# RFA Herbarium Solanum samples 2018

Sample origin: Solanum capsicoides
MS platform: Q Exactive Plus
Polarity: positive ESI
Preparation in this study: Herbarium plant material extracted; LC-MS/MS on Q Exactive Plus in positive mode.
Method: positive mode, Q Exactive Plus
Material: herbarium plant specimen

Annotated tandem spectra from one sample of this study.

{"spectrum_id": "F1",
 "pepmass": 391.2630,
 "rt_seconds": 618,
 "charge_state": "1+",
 "data": [[95.086,2,"C7H11+"],[97.065,3,"C6H9O+"],[99.081,12,"C6H11O+"],[107.085,2,"C8H11+"],[109.101,4,"C8H13+"],[123.081,7,"C8H11O+"],[123.117,7,"C9H15+"],[127.111,3,"C8H15O+"],[135.116,3,"C10H15+"],[147.080,2,"C10H11O+"],[149.023,5],[171.080,11,"C12H11O+"],[173.096,3,"C12H13O+"],[197.096,26,"C14H13O+ loss of C13H22O"],[223.111,15,"C16H15O+ loss of C11H20O"],[225.127,2,"C16H17O+ loss of C11H18O"],[237.127,4,"C17H17O+ loss of C10H18O"],[239.143,2,"C17H19O+ loss of C10H16O"],[251.143,3,"C18H19O+ loss of C9H16O"],[263.143,3,"C19H19O+ loss of C8H16O"],[265.158,16,"C19H21O+ loss of C8H14O"],[267.174,6,"C19H23O+ loss of C8H12O"],[295.204,2],[303.174,3,"C22H23O+ loss of C5H12O"],[319.205,10,"C23H27O+ loss of C4H8O"],[347.235,3],[373.252,15,"C27H33O+ loss of H2O"],[391.261,100,"C27H35O2+ (precursor)"]]}
ID: Tentative composition C27H35O2+.

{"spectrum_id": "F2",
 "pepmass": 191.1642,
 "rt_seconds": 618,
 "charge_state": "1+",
 "data": [[57.071,17,"C4H9+ loss of C6H14O3"],[59.050,100,"C3H7O+ loss of C7H16O2"],[115.112,3]]}
ID: Ion C10H23O3+, likely [M+H]+ of C10H22O3; structure open.
Chance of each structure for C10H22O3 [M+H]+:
- 0.10 1-(1-butoxypropan-2-yloxy)propan-2-ol, CCCCOCC(C)OCC(C)O
- 0.10 3-(3-butoxypropoxy)propan-1-ol, CCCCOCCCOCCCO (in silico)
- 0.03 2-(2-butoxypropoxy)propan-1-ol, CCCCOC(C)COC(C)CO
- 0.77 none of these

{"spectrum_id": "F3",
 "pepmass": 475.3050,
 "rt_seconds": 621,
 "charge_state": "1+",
 "data": [[67.894,5],[67.898,4],[109.102,2],[123.081,15,"C8H11O+"],[137.096,5,"C9H13O+"],[155.106,4,"C9H15O2+"],[165.090,4,"C10H13O2+"],[249.163,15,"C19H21+"],[251.179,3],[265.158,2],[267.174,100,"C19H23O+"],[269.190,35,"C19H25O+"],[283.169,5,"C19H23O2+ loss of C9H20O4"],[285.185,25,"C19H25O2+ loss of C9H18O4"],[303.213,2],[321.219,5],[325.216,3],[331.153,3],[339.231,14,"C23H31O2+ loss of C5H12O4"],[357.241,16,"C23H33O3+ loss of C5H10O3"],[383.257,5,"C25H35O3+ loss of C3H8O3"],[391.262,4],[401.266,6],[403.261,3],[421.274,19,"C28H37O3+ loss of 3 H2O"],[439.284,10,"C28H39O4+ loss of 2 H2O"],[457.294,16,"C28H41O5+ loss of H2O"],[475.309,8,"C28H43O6+ (precursor)"]]}
ID: The ion is C28H43O6+. Likely class: Steroids and steroid derivatives.

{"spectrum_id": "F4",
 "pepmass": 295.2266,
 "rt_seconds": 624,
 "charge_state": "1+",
 "data": [[67.055,10,"C5H7+"],[71.086,12,"C5H11+"],[81.070,11,"C6H9+"],[83.086,9,"C6H11+"],[93.070,8,"C7H9+"],[95.086,12,"C7H11+"],[99.081,18,"C6H11O+ loss of C12H20O2"],[107.086,10,"C8H11+ loss of C10H20O3"],[109.101,10,"C8H13+ loss of C10H18O3"],[111.081,12,"C7H11O+ loss of C11H20O2"],[113.096,6,"C7H13O+ loss of C11H18O2"],[121.101,11],[125.096,12,"C8H13O+ loss of C10H18O2"],[133.101,9,"C10H13+ loss of C8H18O3"],[135.117,11,"C10H15+ loss of C8H16O3"],[139.112,6,"C9H15O+ loss of C9H16O2"],[147.116,10,"C11H15+ loss of C7H16O3"],[149.132,9,"C11H17+ loss of C7H14O3"],[151.112,12,"C10H15O+ loss of C8H16O2"],[161.132,9,"C12H17+ loss of C6H14O3"],[165.127,9,"C11H17O+ loss of C7H14O2"],[171.080,13],[179.143,11,"C12H19O+ loss of C6H12O2"],[189.112,11],[241.195,6,"C18H25+ loss of 3 H2O"],[259.205,10,"C18H27O+ loss of 2 H2O"],[277.216,100,"C18H29O2+ loss of H2O"],[295.227,64,"C18H31O3+ (precursor)"]]}
ID: The ion is C18H31O3+.

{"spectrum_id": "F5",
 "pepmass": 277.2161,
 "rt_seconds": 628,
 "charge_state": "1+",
 "data": [[67.055,6,"C5H7+"],[71.086,6,"C5H11+"],[79.055,5,"C6H7+ loss of C12H22O2"],[81.070,8,"C6H9+ loss of C12H20O2"],[83.086,5,"C6H11+ loss of C12H18O2"],[93.070,8,"C7H9+ loss of C11H20O2"],[95.086,9,"C7H11+ loss of C11H18O2"],[99.081,8,"C6H11O+ loss of C12H18O"],[107.086,7,"C8H11+ loss of C10H18O2"],[109.101,7,"C8H13+ loss of C10H16O2"],[111.080,4,"C7H11O+ loss of C11H18O"],[119.085,5,"C9H11+ loss of C9H18O2"],[121.101,11],[123.117,4,"C9H15+ loss of C9H14O2"],[133.101,7,"C10H13+ loss of C8H16O2"],[135.117,13,"C10H15+ loss of C8H14O2"],[145.101,4,"C11H13+ loss of C7H16O2"],[147.117,7,"C11H15+ loss of C7H14O2"],[149.096,3,"C10H13O+ loss of C8H16O"],[149.132,11,"C11H17+ loss of C7H12O2"],[151.111,7,"C10H15O+ loss of C8H14O"],[161.133,7,"C12H17+ loss of C6H12O2"],[163.111,5,"C11H15O+ loss of C7H14O"],[175.148,4,"C13H19+ loss of C5H10O2"],[241.195,5,"C18H25+ loss of 2 H2O"],[259.169,4],[259.206,12,"C18H27O+ loss of H2O"],[277.216,100,"C18H29O2+ (precursor)"]]}
ID: The ion is C18H29O2+. Likely class: Fatty Acyls.

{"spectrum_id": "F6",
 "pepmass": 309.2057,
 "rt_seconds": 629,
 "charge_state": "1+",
 "data": [[105.070,2],[119.086,6,"C9H11+ loss of C9H18O4"],[121.101,3],[123.081,3],[133.101,3],[137.096,2],[147.117,2],[161.096,5,"C11H13O+ loss of C7H16O3"],[165.091,3],[173.132,3],[183.116,2],[201.126,2],[219.137,3],[227.180,3],[237.164,2],[245.190,13,"C17H25O+ loss of CH2O2 + H2O"],[255.174,5,"C18H23O+ loss of 3 H2O"],[263.200,14,"C17H27O2+ loss of CH2O2"],[273.185,80,"C18H25O2+ loss of 2 H2O"],[291.195,100,"C18H27O3+ loss of H2O"],[309.209,8,"C18H29O4+ (precursor)"]]}
ID: The ion is C18H29O4+.

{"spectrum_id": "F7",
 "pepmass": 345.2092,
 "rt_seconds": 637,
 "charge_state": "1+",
 "data": [[67.055,2],[69.070,6,"C5H9+"],[81.070,7,"C6H9+"],[83.086,3],[87.027,17,"C4H7S+"],[93.070,3],[95.086,5,"C7H11+"],[97.011,3],[105.037,4],[105.070,3],[107.086,4],[109.101,3],[113.042,2],[119.085,2],[121.101,3],[125.042,2],[133.102,3],[139.057,5,"C8H11S+"],[147.117,4,"C11H15+ loss of C7H18O4S"],[161.132,2],[171.117,2],[189.127,2],[239.111,2],[309.187,5],[327.198,100,"C18H31O3S+ loss of H2O"],[327.230,4],[328.204,2],[345.208,79,"C18H33O4S+ (precursor)"]]}
ID: C18H33O4S+ fits the precursor and fragments; [M+H]+ of C18H32O4S. Structure not assigned.

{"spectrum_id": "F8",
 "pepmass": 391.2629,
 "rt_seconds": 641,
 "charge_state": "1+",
 "data": [[68.036,5],[71.086,3,"C5H11+"],[95.086,2,"C7H11+"],[99.081,6,"C6H11O+"],[107.085,2,"C8H11+"],[109.101,4,"C8H13+"],[121.101,3],[123.081,13,"C8H11O+"],[123.117,2,"C9H15+"],[149.023,9],[167.033,3],[171.080,3,"C12H11O+"],[173.096,2,"C12H13O+"],[197.096,5,"C14H13O+ loss of C13H22O"],[213.127,3,"C15H17O+ loss of C12H18O"],[223.111,5,"C16H15O+ loss of C11H20O"],[227.142,4,"C16H19O+ loss of C11H16O"],[251.141,2],[265.158,18,"C19H21O+ loss of C8H14O"],[267.174,6,"C19H23O+ loss of C8H12O"],[295.205,3,"C21H27O+ loss of C6H8O"],[319.205,8,"C23H27O+ loss of C4H8O"],[331.240,4],[333.222,9,"C24H29O+ loss of C3H6O"],[347.237,4,"C25H31O+ loss of C2H4O"],[349.252,6,"C25H33O+ loss of C2H2O"],[373.252,17,"C27H33O+ loss of H2O"],[391.262,100,"C27H35O2+ (precursor)"]]}
ID: Tentative composition C27H35O2+.

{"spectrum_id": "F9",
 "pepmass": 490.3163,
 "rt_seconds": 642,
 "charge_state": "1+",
 "data": [[74.060,6],[85.029,32,"C4H5O2+"],[97.002,4],[97.065,6,"C6H9O+"],[109.101,8,"C8H13+"],[143.069,10,"C7H11O3+"],[155.085,46,"C12H11+"],[160.097,6,"C7H14NO3+"],[171.080,22,"C12H11O+"],[195.116,5,"C15H15+"],[247.149,6,"C19H19+"],[265.157,16],[267.174,59,"C19H23O+"],[277.194,9],[283.168,4],[291.172,5],[295.205,22,"C21H27O+ loss of C7H17NO5"],[333.219,5],[363.230,4],[381.241,10,"C25H33O3+ loss of C3H11NO3"],[383.238,5],[389.245,8],[401.245,15],[407.258,5,"C27H35O3+ loss of CH9NO3"],[419.257,59,"C28H35O3+ loss of H9NO3"],[437.268,100,"C28H37O4+ loss of 2 H2O + NH3"],[455.277,7],[490.319,12,"C28H44NO6+ (precursor)"]]}
ID: Ion C28H44NO6+, likely [M+NH4]+ of C28H40O6; structure open.

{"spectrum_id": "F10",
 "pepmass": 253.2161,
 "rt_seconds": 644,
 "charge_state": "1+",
 "data": [[55.055,15,"C4H7+ loss of C12H22O2"],[57.071,19,"C4H9+ loss of C12H20O2"],[67.055,17,"C5H7+ loss of C11H22O2"],[69.070,69,"C5H9+ loss of C11H20O2"],[81.070,40,"C6H9+ loss of C10H20O2"],[83.086,68,"C6H11+ loss of C10H18O2"],[95.086,47,"C7H11+ loss of C9H18O2"],[97.101,81,"C7H13+ loss of C9H16O2"],[107.086,15,"C8H11+ loss of C8H18O2"],[109.101,33,"C8H13+ loss of C8H16O2"],[111.117,45,"C8H15+ loss of C8H14O2"],[119.086,18,"C9H11+ loss of C7H18O2"],[121.101,46],[123.117,20,"C9H15+ loss of C7H14O2"],[133.101,25,"C10H13+ loss of C6H16O2"],[135.117,46,"C10H15+ loss of C6H14O2"],[137.132,17,"C10H17+ loss of C6H12O2"],[139.112,19,"C9H15O+ loss of C7H14O"],[147.117,31],[151.112,20,"C10H15O+ loss of C6H14O"],[151.148,16,"C11H19+ loss of C5H10O2"],[161.132,25],[165.127,18,"C11H17O+ loss of C5H12O"],[179.143,17,"C12H19O+ loss of C4H10O"],[193.195,18,"C14H25+ loss of C2H4O2"],[217.195,100,"C16H25+ loss of 2 H2O"],[235.205,87,"C16H27O+ loss of H2O"],[253.216,99,"C16H29O2+ (precursor)"]]}
ID: The ion is C16H29O2+.

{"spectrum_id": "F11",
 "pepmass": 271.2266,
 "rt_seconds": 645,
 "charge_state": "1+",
 "data": [[55.055,17,"C4H7+"],[57.071,18,"C4H9+"],[69.070,56,"C5H9+"],[81.070,35,"C6H9+ loss of C10H22O3"],[83.086,52,"C6H11+ loss of C10H20O3"],[95.086,54,"C7H11+ loss of C9H20O3"],[97.101,100,"C7H13+ loss of C9H18O3"],[107.086,16,"C8H11+ loss of C8H20O3"],[109.101,29,"C8H13+ loss of C8H18O3"],[111.117,56,"C8H15+ loss of C8H16O3"],[121.101,39],[125.132,19,"C9H17+ loss of C7H14O3"],[133.101,19,"C10H13+ loss of C6H18O3"],[135.117,44,"C10H15+ loss of C6H16O3"],[137.132,18,"C10H17+ loss of C6H14O3"],[139.112,18,"C9H15O+ loss of C7H16O2"],[147.116,24,"C11H15+ loss of C5H16O3"],[151.111,17],[151.148,14],[153.127,15,"C10H17O+ loss of C6H14O2"],[161.132,28],[165.127,19],[179.143,14],[217.195,86,"C16H25+ loss of 3 H2O"],[235.205,94,"C16H27O+ loss of 2 H2O"],[253.193,16],[253.216,57,"C16H29O2+ loss of H2O"],[271.228,17,"C16H31O3+ (precursor)"]]}
ID: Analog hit: 16-hydroxypalmitic acid | O=C(O)CCCCCCCCCCCCCCCO | [M+H]+ | delta -2.0157 | -H2. Likely C16H30O3, observed as [M+H]+. Likely change: two fewer hydrogens (one more ring or double bond). The scaffold is a hypothesis.

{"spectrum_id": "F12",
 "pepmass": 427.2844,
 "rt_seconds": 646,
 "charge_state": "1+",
 "data": [[67.925,20],[83.086,28,"C6H11+"],[95.086,20,"C7H11+"],[99.081,24,"C6H11O+"],[111.081,59,"C7H11O+"],[115.075,13,"C6H11O2+"],[121.101,12],[127.112,12,"C8H15O+"],[141.091,38,"C8H13O2+"],[157.101,16,"C12H13+"],[177.127,14,"C12H17O+"],[189.127,13,"C13H17O+"],[249.164,13,"C19H21+ loss of C8H18O4"],[251.179,31,"C19H23+ loss of C8H16O4"],[265.158,100,"C19H21O+ loss of C8H18O3"],[267.174,98,"C19H23O+ loss of C8H16O3"],[269.189,63],[283.168,19,"C19H23O2+ loss of C8H16O2"],[285.185,14,"C19H25O2+ loss of C8H14O2"],[297.221,14,"C21H29O+ loss of C6H10O3"],[299.238,12,"C21H31O+ loss of C6H8O3"],[309.221,39,"C22H29O+ loss of C5H10O3"],[327.231,55,"C22H31O2+ loss of C5H8O2"],[345.242,17,"C22H33O3+ loss of C5H6O"],[373.251,19],[391.259,36],[409.269,50],[427.279,48]]}
ID: The ion is C27H39O4+.
